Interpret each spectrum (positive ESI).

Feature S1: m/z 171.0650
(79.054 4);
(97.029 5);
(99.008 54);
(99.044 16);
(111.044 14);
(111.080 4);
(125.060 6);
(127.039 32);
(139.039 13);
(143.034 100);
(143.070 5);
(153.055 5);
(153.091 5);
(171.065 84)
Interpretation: Ion formula C8H11O4+; adduct and structure open. tR 0.9 min.
Peak assignments: 79.054 C6H7+ (loss of C2H4O4) | 97.029 C5H5O2+ (loss of C3H6O2) | 99.008 C4H3O3+ (loss of C4H8O) | 99.044 C5H7O2+ (loss of C3H4O2) | 111.044 C6H7O2+ (loss of C2H4O2) | 125.060 C7H9O2+ (loss of CH2O2) | 127.039 C6H7O3+ (loss of C2H4O) | 139.039 C7H7O3+ (loss of CH4O) | 143.034 C6H7O4+ (loss of C2H4) | 143.070 C7H11O3+ (loss of CO) | 153.055 C8H9O3+ (loss of H2O) | 171.065 C8H11O4+ (precursor)

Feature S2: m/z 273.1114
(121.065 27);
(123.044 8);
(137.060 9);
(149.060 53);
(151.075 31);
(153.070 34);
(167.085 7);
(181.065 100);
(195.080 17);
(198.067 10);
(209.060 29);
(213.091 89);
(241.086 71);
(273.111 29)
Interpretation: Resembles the [M+H]+ spectrum of Rhapontigenin (COc1ccc(C=Cc2cc(O)cc(O)c2)cc1O, m/z 259.0965); the precursor differs by +CH2. Formula C16H16O4, [M+H]+. Probably one more CH2 (methylated form or homolog); the site is not known. Treat the relationship as a lead only. tR 1.9 min.
Peak assignments: 121.065 C8H9O+ | 123.044 C7H7O2+ | 137.060 C8H9O2+ | 149.060 C9H9O2+ | 151.075 C9H11O2+ | 153.070 C12H9+ | 167.085 C13H11+ | 181.065 C13H9O+ (loss of C3H8O3) | 195.080 C14H11O+ (loss of C2H6O3) | 198.067 C13H10O2+• | 209.060 C14H9O2+ (loss of C2H8O2) | 213.091 C14H13O2+ (loss of C2H4O2) | 241.086 C15H13O3+ (loss of CH4O) | 273.111 C16H17O4+ (precursor)

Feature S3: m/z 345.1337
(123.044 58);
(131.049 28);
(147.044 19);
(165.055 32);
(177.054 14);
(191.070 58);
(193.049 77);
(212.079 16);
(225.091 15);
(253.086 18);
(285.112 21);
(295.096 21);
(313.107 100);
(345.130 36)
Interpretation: Ion formula C19H21O6+; adduct and structure open. tR 1.8 min.
Peak assignments: 123.044 C7H7O2+ | 131.049 C9H7O+ | 147.044 C9H7O2+ | 165.055 C9H9O3+ | 177.054 C10H9O3+ | 191.070 C11H11O3+ | 193.049 C10H9O4+ | 225.091 C15H13O2+ | 253.086 C16H13O3+ (loss of C3H8O3) | 285.112 C17H17O4+ (loss of C2H4O2) | 295.096 C18H15O4+ (loss of CH6O2) | 313.107 C18H17O5+ (loss of CH4O) | 345.130 C19H21O6+ (precursor)

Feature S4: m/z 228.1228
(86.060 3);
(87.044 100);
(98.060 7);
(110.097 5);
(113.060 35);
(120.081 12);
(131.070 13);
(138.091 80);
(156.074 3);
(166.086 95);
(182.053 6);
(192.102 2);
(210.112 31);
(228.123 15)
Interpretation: Ion formula C11H18NO4+; adduct and structure open. tR 1.2 min.
Peak assignments: 87.044 C4H7O2+ | 98.060 C5H8NO+ | 110.097 C7H12N+ | 113.060 C6H9O2+ | 120.081 C8H10N+ | 131.070 C6H11O3+ (loss of C5H7NO) | 138.091 C8H12NO+ (loss of C3H6O3) | 166.086 C9H12NO2+ (loss of C2H6O2) | 210.112 C11H16NO3+ (loss of H2O) | 228.123 C11H18NO4+ (precursor)

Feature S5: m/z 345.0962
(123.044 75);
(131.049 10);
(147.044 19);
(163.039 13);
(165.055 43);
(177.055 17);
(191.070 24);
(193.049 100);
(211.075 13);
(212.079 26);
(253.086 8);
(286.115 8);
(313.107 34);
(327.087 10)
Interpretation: Ion formula C18H17O7+; adduct and structure open. tR 1.8 min.
Peak assignments: 123.044 C7H7O2+ | 131.049 C9H7O+ | 147.044 C9H7O2+ | 163.039 C9H7O3+ | 165.055 C9H9O3+ | 177.055 C10H9O3+ | 191.070 C11H11O3+ | 193.049 C10H9O4+ | 211.075 C14H11O2+ | 253.086 C16H13O3+ (loss of C2H4O4) | 327.087 C18H15O6+ (loss of H2O)

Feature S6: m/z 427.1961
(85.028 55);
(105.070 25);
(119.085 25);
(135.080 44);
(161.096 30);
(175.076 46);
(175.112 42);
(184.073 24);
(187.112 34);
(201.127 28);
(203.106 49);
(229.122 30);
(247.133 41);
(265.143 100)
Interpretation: C21H31O9+; most likely C21H30O9 as [M+H]+. No structure assigned. tR 1.6 min.
Peak assignments: 85.028 C4H5O2+ | 105.070 C8H9+ | 119.085 C9H11+ | 135.080 C9H11O+ | 161.096 C11H13O+ | 175.076 C11H11O2+ | 175.112 C12H15O+ | 184.073 C9H12O4+• | 187.112 C13H15O+ | 201.127 C14H17O+ | 203.106 C13H15O2+ | 229.122 C15H17O2+ | 247.133 C15H19O3+ | 265.143 C15H21O4+

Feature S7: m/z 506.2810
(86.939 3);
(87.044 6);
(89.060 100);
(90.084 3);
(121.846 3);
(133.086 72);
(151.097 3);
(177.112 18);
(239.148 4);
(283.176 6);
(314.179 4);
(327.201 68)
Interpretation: C20H44NO13+; most likely C20H40O13 as [M+NH4]+. No structure assigned. Class: Organooxygen compounds. tR 2.1 min.
Peak assignments: 87.044 C4H7O2+ | 89.060 C4H9O2+ | 133.086 C6H13O3+ | 177.112 C8H17O4+ | 283.176 C12H27O7+ | 327.201 C14H31O8+
Candidates for C20H40O13 [M+NH4]+, with the chance of each: OCCOCCOCCOCCOCCOCCOCCOC1OC(CO)C(O)C(O)C1O (in silico) 20% | not listed 80%

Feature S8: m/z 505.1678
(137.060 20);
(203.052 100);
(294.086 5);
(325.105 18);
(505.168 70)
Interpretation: C23H30O11, seen as [M+Na]+. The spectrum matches Hovetrichoside A, COc1cc(C(CO)C(OC2OC(CO)C(O)C(O)C2O)c2ccc(O)c(OC)c2)ccc1O (MSI level 2). A positional isomer or stereoisomer could give the same spectrum. tR 1.9 min.
Peak assignments: 137.060 C8H9O2+ | 203.052 C6H12NaO6+ | 325.105 C17H18NaO5+ | 505.168 C23H30NaO11+ (precursor)

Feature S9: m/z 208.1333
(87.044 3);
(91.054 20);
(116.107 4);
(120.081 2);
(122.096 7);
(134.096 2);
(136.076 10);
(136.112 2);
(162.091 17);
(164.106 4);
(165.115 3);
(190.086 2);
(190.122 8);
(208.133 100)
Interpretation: Ion formula C12H18NO2+; adduct and structure open. tR 0.8 min.
Peak assignments: 87.044 C4H7O2+ | 91.054 C7H7+ | 116.107 C6H14NO+ (loss of C6H4O) | 120.081 C8H10N+ (loss of C4H8O2) | 122.096 C8H12N+ (loss of C4H6O2) | 134.096 C9H12N+ (loss of C3H6O2) | 136.076 C8H10NO+ (loss of C4H8O) | 136.112 C9H14N+ (loss of C3H4O2) | 162.091 C10H12NO+ (loss of C2H6O) | 164.106 C10H14NO+ (loss of C2H4O) | 165.115 C10H15NO+• | 190.122 C12H16NO+ (loss of H2O) | 208.133 C12H18NO2+ (precursor)

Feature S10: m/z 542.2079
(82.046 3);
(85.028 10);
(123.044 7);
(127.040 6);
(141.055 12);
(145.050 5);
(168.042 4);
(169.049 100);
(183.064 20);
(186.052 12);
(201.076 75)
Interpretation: C21H36NO15+; most likely C21H32O15 as [M+NH4]+. No structure assigned. tR 1.7 min.
Peak assignments: 85.028 C4H5O2+ | 123.044 C7H7O2+ | 127.040 C6H7O3+ | 141.055 C7H9O3+ | 145.050 C6H9O4+ | 169.049 C8H9O4+ | 183.064 C9H11O4+ | 186.052 C8H10O5+• | 201.076 C9H13O5+
Candidates for C21H32O15 [M+NH4]+, with the chance of each: COc1cc(OC2OC(CO)C(O)C(O)C2O)c(OC)c(OC)c1OC1OC(CO)C(O)C(O)C1O (in silico) 13% | COc1cc(OC)c(OC2OC(CO)C(O)C(O)C2O)c(OC)c1OC1OC(CO)C(O)C(O)C1O (in silico) 3% | not listed 84%

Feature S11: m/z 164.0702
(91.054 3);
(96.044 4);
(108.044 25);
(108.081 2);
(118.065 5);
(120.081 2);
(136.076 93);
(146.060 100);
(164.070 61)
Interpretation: C9H10NO2+; most likely C9H9NO2 as [M+H]+. No structure assigned. tR 0.8 min.
Peak assignments: 108.044 C6H6NO+ (loss of C3H4O) | 118.065 C8H8N+ (loss of CH2O2) | 136.076 C8H10NO+ (loss of CO) | 146.060 C9H8NO+ (loss of H2O) | 164.070 C9H10NO2+ (precursor)

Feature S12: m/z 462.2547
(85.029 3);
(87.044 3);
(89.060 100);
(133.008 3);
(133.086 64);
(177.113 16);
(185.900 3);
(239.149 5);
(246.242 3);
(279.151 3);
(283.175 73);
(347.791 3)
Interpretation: C18H40NO12+; most likely C18H36O12 as [M+NH4]+. No structure assigned. Class: Organooxygen compounds. tR 1.2 min.
Peak assignments: 89.060 C4H9O2+ | 133.086 C6H13O3+ | 177.113 C8H17O4+ | 239.149 C10H23O6+ | 283.175 C12H27O7+
Candidates for C18H36O12 [M+NH4]+, with the chance of each: OCCOCCOCCOCCOCCOCCOC1OC(CO)C(O)C(O)C1O (in silico) 20% | not listed 80%

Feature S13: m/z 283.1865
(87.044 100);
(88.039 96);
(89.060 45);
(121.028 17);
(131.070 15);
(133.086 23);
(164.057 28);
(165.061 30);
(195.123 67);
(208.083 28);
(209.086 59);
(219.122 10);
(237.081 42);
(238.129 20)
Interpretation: C11H27N2O6+; most likely C11H23NO6 as [M+NH4]+. No structure assigned. Class: Carboxylic acids and derivatives. tR 0.7 min.
Peak assignments: 87.044 C4H7O2+ | 88.039 C3H6NO2+ | 89.060 C4H9O2+ | 121.028 C7H5O2+ | 131.070 C6H11O3+ | 133.086 C6H13O3+ | 195.123 C8H19O5+ (loss of C3H8N2O) | 219.122 C10H19O5+ (loss of CH8N2O) | 238.129 C9H20NO6+ (loss of C2H7N)
Candidates for C11H23NO6 [M+NH4]+, with the chance of each: 2-[2-[2-(2-ethoxyethoxy)ethoxy]ethoxy]ethyl carbamate, CCOCCOCCOCCOCCOC(N)=O 4% | NCCC(=O)OCCOCCOCCOCCO 4% | CCNC(=O)OCCOCCOCCOCCO (in silico) 3% | not listed 89%

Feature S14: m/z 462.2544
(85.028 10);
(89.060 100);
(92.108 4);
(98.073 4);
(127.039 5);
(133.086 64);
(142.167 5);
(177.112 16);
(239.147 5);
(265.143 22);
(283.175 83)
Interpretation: C18H40NO12+; most likely C18H36O12 as [M+NH4]+. No structure assigned. Class: Organooxygen compounds. tR 1.5 min.
Peak assignments: 85.028 C4H5O2+ | 89.060 C4H9O2+ | 127.039 C6H7O3+ | 133.086 C6H13O3+ | 177.112 C8H17O4+ | 283.175 C12H27O7+
Candidates for C18H36O12 [M+NH4]+, with the chance of each: OCCOCCOCCOCCOCCOCCOC1OC(CO)C(O)C(O)C1O (in silico) 20% | not listed 80%

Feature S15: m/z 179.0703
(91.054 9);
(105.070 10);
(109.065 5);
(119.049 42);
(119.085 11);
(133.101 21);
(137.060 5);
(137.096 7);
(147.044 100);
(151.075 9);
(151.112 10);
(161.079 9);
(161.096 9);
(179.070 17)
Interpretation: Ion formula C10H11O3+; adduct and structure open. tR 1.8 min.
Peak assignments: 91.054 C7H7+ (loss of C3H4O3) | 105.070 C8H9+ (loss of C2H2O3) | 109.065 C7H9O+ (loss of C3H2O2) | 119.049 C8H7O+ (loss of C2H4O2) | 137.060 C8H9O2+ (loss of C2H2O) | 147.044 C9H7O2+ (loss of CH4O) | 151.075 C9H11O2+ (loss of CO) | 179.070 C10H11O3+ (precursor)

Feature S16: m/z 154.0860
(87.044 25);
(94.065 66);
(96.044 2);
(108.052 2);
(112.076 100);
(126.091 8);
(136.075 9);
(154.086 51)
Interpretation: Ion formula C8H12NO2+; adduct and structure open. tR 1.0 min.
Peak assignments: 87.044 C4H7O2+ (loss of C4H5N) | 94.065 C6H8N+ (loss of C2H4O2) | 112.076 C6H10NO+ (loss of C2H2O) | 126.091 C7H12NO+ (loss of CO) | 136.075 C8H10NO+ (loss of H2O) | 154.086 C8H12NO2+ (precursor)

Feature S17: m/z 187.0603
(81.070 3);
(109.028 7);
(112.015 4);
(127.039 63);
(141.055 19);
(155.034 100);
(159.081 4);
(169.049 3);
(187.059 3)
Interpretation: C8H11O5+; most likely C8H10O5 as [M+H]+. No structure assigned. tR 1.7 min.
Peak assignments: 109.028 C6H5O2+ (loss of C2H6O3) | 127.039 C6H7O3+ (loss of C2H4O2) | 141.055 C7H9O3+ (loss of CH2O2) | 155.034 C7H7O4+ (loss of CH4O) | 187.059 C8H11O5+ (precursor)
Candidates for C8H10O5 [M+H]+, with the chance of each: 5,6-dimethoxybenzene-1,2,4-triol, COc1c(O)cc(O)c(O)c1OC 8% | 3,6-dimethoxybenzene-1,2,4-triol, COc1cc(O)c(OC)c(O)c1O (in silico) 7% | 2,4-dimethoxybenzene-1,3,5-triol, COc1c(O)cc(O)c(OC)c1O 4% | 4R-Talactone B, COC(=O)CC1=C(O)C(=O)OC1C 4% | not listed 77%

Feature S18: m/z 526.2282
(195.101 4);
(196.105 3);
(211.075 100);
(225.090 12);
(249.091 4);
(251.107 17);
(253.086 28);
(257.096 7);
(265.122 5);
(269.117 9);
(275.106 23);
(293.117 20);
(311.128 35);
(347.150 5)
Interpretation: C25H36NO11+; most likely C25H32O11 as [M+NH4]+. No structure assigned. Class: Diarylheptanoids. tR 2.2 min.
Peak assignments: 195.101 C11H15O3+ | 211.075 C14H11O2+ | 225.090 C15H13O2+ | 251.107 C17H15O2+ | 253.086 C16H13O3+ | 257.096 C19H13O+ | 265.122 C18H17O2+ | 269.117 C17H17O3+ | 275.106 C19H15O2+ | 347.150 C19H23O6+

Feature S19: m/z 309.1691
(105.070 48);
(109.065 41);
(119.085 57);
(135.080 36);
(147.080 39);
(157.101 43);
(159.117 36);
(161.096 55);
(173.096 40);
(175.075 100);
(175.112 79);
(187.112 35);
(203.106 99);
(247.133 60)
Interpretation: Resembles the [M+H-H2O]+ spectrum of a known compound (C=C1C(=O)OC2C1CCC(C)C(CCC(=O)O)C2(C)O, m/z 265.1434); the precursor differs by +C2H4O. Ion formula C17H25O5+. Treat the relationship as a lead only. tR 2.3 min.
Peak assignments: 105.070 C8H9+ | 119.085 C9H11+ | 135.080 C9H11O+ | 147.080 C10H11O+ | 157.101 C12H13+ | 159.117 C12H15+ | 161.096 C11H13O+ | 173.096 C12H13O+ | 175.112 C12H15O+ | 187.112 C13H15O+ | 203.106 C13H15O2+ | 247.133 C15H19O3+ (loss of C2H6O2)

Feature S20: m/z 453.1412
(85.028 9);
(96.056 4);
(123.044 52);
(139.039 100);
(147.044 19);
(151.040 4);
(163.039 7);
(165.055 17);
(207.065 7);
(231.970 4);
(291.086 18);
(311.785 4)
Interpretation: C21H25O11+; most likely C21H24O11 as [M+H]+. No structure assigned. Class: Flavonoids. tR 0.7 min.
Peak assignments: 85.028 C4H5O2+ | 123.044 C7H7O2+ | 139.039 C7H7O3+ | 147.044 C9H7O2+ | 151.040 C8H7O3+ | 163.039 C9H7O3+ | 165.055 C9H9O3+ | 207.065 C11H11O4+ | 291.086 C15H15O6+
Candidates for C21H24O11 [M+H]+, with the chance of each: Catechin 7-O-glucopyranoside, OCC1OC(Oc2cc(O)c3c(c2)OC(c2ccc(O)c(O)c2)C(O)C3)C(O)C(O)C1O 50% | Catechin-5-O-glucoside, OCC1OC(Oc2cc(O)cc3c2CC(O)C(c2ccc(O)c(O)c2)O3)C(O)C(O)C1O 17% | Catechin 4'-O-glucopyranoside, OCC1OC(Oc2ccc(C3Oc4cc(O)cc(O)c4CC3O)cc2O)C(O)C(O)C1O 7% | Catechin 3'-glucoside, OCC1OC(Oc2cc(C3Oc4cc(O)cc(O)c4CC3O)ccc2O)C(O)C(O)C1O 5% | not listed 21%

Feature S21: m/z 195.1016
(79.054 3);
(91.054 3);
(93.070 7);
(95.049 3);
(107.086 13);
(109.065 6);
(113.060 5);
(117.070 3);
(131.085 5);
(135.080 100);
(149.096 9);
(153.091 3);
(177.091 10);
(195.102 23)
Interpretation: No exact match. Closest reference: 3-hydroxy-4,6-nonadienoic acid, CCC=CC=CC(O)CC(=O)O ([M+H-H2O]+ 153.0910), shifted by +42.0106 (+C2H2O). Ion formula C11H15O3+. Treat the relationship as a lead only. tR 1.8 min.
Peak assignments: 79.054 C6H7+ | 91.054 C7H7+ | 93.070 C7H9+ | 95.049 C6H7O+ | 107.086 C8H11+ (loss of C3H4O3) | 109.065 C7H9O+ (loss of C4H6O2) | 117.070 C9H9+ (loss of C2H6O3) | 135.080 C9H11O+ (loss of C2H4O2) | 149.096 C10H13O+ (loss of CH2O2) | 153.091 C9H13O2+ (loss of C2H2O) | 177.091 C11H13O2+ (loss of H2O) | 195.102 C11H15O3+ (precursor)

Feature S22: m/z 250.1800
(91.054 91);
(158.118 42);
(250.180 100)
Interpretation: C15H24NO2+; most likely C15H24NO2 as [M]+. No structure assigned. tR 2.2 min.
Peak assignments: 91.054 C7H7+ | 158.118 C8H16NO2+ (loss of C7H8) | 250.180 C15H24NO2+ (precursor)
Candidates, with the chance of each: C[N+](C)(CCCCCC(=O)O)Cc1ccccc1 as [M]+ (in silico) 21% | 8-(benzylamino)octanoic acid, O=C(O)CCCCCCCNCc1ccccc1 as [M+H]+ 3% | not listed 76%

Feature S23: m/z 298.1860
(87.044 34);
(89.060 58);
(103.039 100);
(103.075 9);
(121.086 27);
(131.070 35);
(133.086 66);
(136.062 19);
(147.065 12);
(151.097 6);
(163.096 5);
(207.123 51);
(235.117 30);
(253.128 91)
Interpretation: C12H28NO7+; most likely C12H24O7 as [M+NH4]+. No structure assigned. Class: Carboxylic acids and derivatives. tR 1.0 min.
Peak assignments: 87.044 C4H7O2+ | 89.060 C4H9O2+ | 103.039 C4H7O3+ | 103.075 C5H11O2+ | 121.086 C5H13O3+ | 131.070 C6H11O3+ | 133.086 C6H13O3+ | 147.065 C6H11O4+ | 151.097 C6H15O4+ | 163.096 C7H15O4+ | 207.123 C9H19O5+ (loss of C3H9NO2) | 235.117 C10H19O6+ (loss of C2H9NO) | 253.128 C10H21O7+ (loss of C2H7N)
Candidates for C12H24O7 [M+NH4]+, with the chance of each: CCOC(=O)COCCOCCOCCOCCO 48% | not listed 52%

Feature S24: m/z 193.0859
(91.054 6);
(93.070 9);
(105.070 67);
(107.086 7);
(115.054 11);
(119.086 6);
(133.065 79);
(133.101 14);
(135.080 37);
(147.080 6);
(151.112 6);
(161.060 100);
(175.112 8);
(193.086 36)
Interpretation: Ion formula C11H13O3+; adduct and structure open. tR 2.0 min.
Peak assignments: 91.054 C7H7+ | 93.070 C7H9+ | 105.070 C8H9+ (loss of C3H4O3) | 107.086 C8H11+ (loss of C3H2O3) | 115.054 C9H7+ (loss of C2H6O3) | 119.086 C9H11+ (loss of C2H2O3) | 133.065 C9H9O+ (loss of C2H4O2) | 135.080 C9H11O+ (loss of C2H2O2) | 147.080 C10H11O+ (loss of CH2O2) | 161.060 C10H9O2+ (loss of CH4O) | 193.086 C11H13O3+ (precursor)

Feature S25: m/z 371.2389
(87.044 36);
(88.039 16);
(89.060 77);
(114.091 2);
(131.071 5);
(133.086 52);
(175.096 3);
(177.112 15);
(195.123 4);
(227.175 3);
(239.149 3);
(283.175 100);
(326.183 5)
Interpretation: C15H35N2O8+; most likely C15H31NO8 as [M+NH4]+. No structure assigned. tR 2.1 min.
Peak assignments: 87.044 C4H7O2+ | 88.039 C3H6NO2+ | 89.060 C4H9O2+ | 131.071 C6H11O3+ | 133.086 C6H13O3+ | 177.112 C8H17O4+ | 283.175 C12H27O7+ (loss of C3H8N2O)
Candidates for C15H31NO8 [M+NH4]+, with the chance of each: CC(N)C(=O)OCCOCCOCCOCCOCCOCCO (in silico) 7% | CCNC(=O)OCCOCCOCCOCCOCCOCCO (in silico) 6% | not listed 87%

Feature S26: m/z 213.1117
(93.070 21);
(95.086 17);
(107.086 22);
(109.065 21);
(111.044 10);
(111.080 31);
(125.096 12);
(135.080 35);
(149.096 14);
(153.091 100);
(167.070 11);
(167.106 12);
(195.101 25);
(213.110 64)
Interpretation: No confident match or formula. tR 1.8 min.

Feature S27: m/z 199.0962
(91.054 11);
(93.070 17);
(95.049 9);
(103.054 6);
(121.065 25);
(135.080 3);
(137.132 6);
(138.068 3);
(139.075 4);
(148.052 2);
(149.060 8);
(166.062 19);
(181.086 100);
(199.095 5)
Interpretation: Level 3: related to the [M+H]+ ion of (3,5-dimethoxyphenyl)methan-1-ol, COc1cc(CO)cc(OC)c1, with +CH2O (+30.0106 Da). So [M+H]+ of C10H14O4. The link is tentative. tR 1.3 min.
Peak assignments: 91.054 C7H7+ | 93.070 C7H9+ | 95.049 C6H7O+ | 121.065 C8H9O+ (loss of C2H6O3) | 139.075 C8H11O2+ (loss of C2H4O2) | 166.062 C9H10O3+• | 181.086 C10H13O3+ (loss of H2O) | 199.095 C10H15O4+ (precursor)

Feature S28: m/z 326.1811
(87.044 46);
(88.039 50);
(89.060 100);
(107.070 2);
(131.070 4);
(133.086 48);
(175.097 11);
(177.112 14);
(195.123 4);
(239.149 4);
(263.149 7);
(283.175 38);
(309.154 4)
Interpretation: Ion formula C13H28NO8+; adduct and structure open. tR 2.1 min.
Peak assignments: 87.044 C4H7O2+ | 88.039 C3H6NO2+ | 89.060 C4H9O2+ | 131.070 C6H11O3+ | 133.086 C6H13O3+ | 175.097 C8H15O4+ | 177.112 C8H17O4+ | 195.123 C8H19O5+ | 263.149 C12H23O6+ (loss of CH5NO2) | 283.175 C12H27O7+ (loss of HNCO)

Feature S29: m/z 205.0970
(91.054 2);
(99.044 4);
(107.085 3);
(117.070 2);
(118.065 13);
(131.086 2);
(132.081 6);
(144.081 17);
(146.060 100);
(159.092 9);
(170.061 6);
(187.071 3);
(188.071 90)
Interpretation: Tryptophan, C11H12N2O2, [M+H]+, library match (level 2). SMILES NC(Cc1c[nH]c2ccccc12)C(=O)O The isomer O=C(O)CNCc1c[nH]c2ccccc12 fits about as well. tR 0.9 min.
Peak assignments: 91.054 C7H7+ | 117.070 C9H9+ (loss of C2H4N2O2) | 118.065 C8H8N+ (loss of C3H5NO2) | 132.081 C9H10N+ (loss of C2H3NO2) | 144.081 C10H10N+ (loss of CH3NO2) | 146.060 C9H8NO+ (loss of C2H5NO) | 159.092 C10H11N2+ (loss of CH2O2) | 170.061 C11H8NO+ (loss of H2O + NH3) | 188.071 C11H10NO2+ (loss of NH3)

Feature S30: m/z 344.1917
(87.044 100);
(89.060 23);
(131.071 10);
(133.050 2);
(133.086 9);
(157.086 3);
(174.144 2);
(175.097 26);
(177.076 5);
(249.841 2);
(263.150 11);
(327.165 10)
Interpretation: C13H30NO9+; most likely C13H26O9 as [M+NH4]+. No structure assigned. tR 1.5 min.
Peak assignments: 87.044 C4H7O2+ | 89.060 C4H9O2+ | 131.071 C6H11O3+ | 133.086 C6H13O3+ | 175.097 C8H15O4+ | 177.076 C7H13O5+ | 327.165 C13H27O9+ (loss of NH3)

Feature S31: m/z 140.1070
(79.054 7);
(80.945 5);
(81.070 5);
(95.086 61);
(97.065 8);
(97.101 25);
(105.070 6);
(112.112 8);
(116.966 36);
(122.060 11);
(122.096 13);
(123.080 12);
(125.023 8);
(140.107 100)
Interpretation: Ion formula C8H14NO+; adduct and structure open. tR 1.9 min.
Peak assignments: 79.054 C6H7+ (loss of C2H7NO) | 81.070 C6H9+ (loss of C2H5NO) | 95.086 C7H11+ (loss of CH3NO) | 97.065 C6H9O+ (loss of C2H5N) | 97.101 C7H13+ (loss of HNCO) | 105.070 C8H9+ (loss of H2O + NH3) | 112.112 C7H14N+ (loss of CO) | 122.096 C8H12N+ (loss of H2O) | 123.080 C8H11O+ (loss of NH3) | 140.107 C8H14NO+ (precursor)

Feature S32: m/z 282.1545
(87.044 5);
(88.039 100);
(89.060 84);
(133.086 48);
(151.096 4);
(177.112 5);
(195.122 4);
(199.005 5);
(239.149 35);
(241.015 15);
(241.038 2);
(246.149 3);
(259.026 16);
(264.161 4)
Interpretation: Ion formula C11H24NO7+; adduct and structure open. Class: Carboxylic acids and derivatives. tR 1.4 min.
Peak assignments: 87.044 C4H7O2+ | 88.039 C3H6NO2+ | 89.060 C4H9O2+ | 133.086 C6H13O3+ | 151.096 C6H15O4+ | 177.112 C8H17O4+ | 195.122 C8H19O5+ (loss of C3H5NO2) | 239.149 C10H23O6+ (loss of HNCO)

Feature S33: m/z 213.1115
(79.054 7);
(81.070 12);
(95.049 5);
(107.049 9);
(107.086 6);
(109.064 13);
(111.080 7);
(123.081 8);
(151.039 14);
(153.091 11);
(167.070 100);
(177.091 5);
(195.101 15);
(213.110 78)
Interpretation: Unassigned. tR 1.5 min.

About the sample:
Source given for the study: Homo sapiens
Instrument: Q Exactive
Extract: ethanol
Setting: house
Material: surface swab
Data set: Homechem LCMS data
Keywords: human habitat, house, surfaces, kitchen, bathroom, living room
